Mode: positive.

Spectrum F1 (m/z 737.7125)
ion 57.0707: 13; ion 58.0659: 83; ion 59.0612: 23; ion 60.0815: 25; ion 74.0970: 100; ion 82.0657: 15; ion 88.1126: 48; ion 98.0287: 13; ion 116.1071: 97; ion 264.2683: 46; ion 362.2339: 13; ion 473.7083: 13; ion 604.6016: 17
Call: C46H93N2O4+ fits the precursor and fragments; [M+H]+ of C46H92N2O4. Structure not assigned. It comes off at 852 s. CE 40.
Peak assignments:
  604.6016 C40H78NO2+
  264.2683 C18H34N+
  116.1071 C6H14NO+
  88.1126 C5H14N+
  82.0657 C5H8N+
  74.0970 C4H12N+
  60.0815 C3H10N+
  59.0612 C2H7N2+
  58.0659 C3H8N+
  57.0707 C4H9+

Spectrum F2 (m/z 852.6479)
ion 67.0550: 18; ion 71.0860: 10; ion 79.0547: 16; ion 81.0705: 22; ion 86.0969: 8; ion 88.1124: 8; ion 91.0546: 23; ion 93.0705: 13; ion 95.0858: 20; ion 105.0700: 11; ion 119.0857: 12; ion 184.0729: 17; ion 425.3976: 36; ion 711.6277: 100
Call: Composition C49H91NO8P+; not identified further. Class: Glycerophospholipids. Estimated probability 0.97. It comes off at 854 s. CE 40.
Peak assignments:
  711.6277 C47H83O4+
  425.3976 C27H53O3+
  184.0729 C5H15NO4P+
  119.0857 C9H11+
  105.0700 C8H9+
  95.0858 C7H11+
  93.0705 C7H9+
  91.0546 C7H7+
  88.1124 C5H14N+
  86.0969 C5H12N+
  81.0705 C6H9+
  79.0547 C6H7+
  71.0860 C5H11+
  67.0550 C5H7+

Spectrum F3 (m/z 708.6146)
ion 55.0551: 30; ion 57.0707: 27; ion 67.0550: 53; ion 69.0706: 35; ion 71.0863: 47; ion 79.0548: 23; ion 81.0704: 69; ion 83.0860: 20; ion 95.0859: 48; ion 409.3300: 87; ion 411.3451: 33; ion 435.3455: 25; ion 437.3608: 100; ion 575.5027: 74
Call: Level 3: TG 40:2 | C43H78O6 | [M+NH4]+. It comes off at 856 s. CE 40.
Peak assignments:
  575.5027 C37H67O4+
  409.3300 C25H45O4+
  95.0859 C7H11+
  83.0860 C6H11+
  81.0704 C6H9+
  79.0548 C6H7+
  71.0863 C5H11+
  69.0706 C5H9+
  67.0550 C5H7+
  57.0707 C4H9+
  55.0551 C4H7+

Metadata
Organism: Mus musculus
Acquired on: Thermo Q Exactive Plus Orbitrap
Treatment: sham surgery (control)
Material: heart
Genotype: Fgf21 floxed control (wild type)
Time: 3 days post-surgery
Method: positive ion mode, reversed phase C18
This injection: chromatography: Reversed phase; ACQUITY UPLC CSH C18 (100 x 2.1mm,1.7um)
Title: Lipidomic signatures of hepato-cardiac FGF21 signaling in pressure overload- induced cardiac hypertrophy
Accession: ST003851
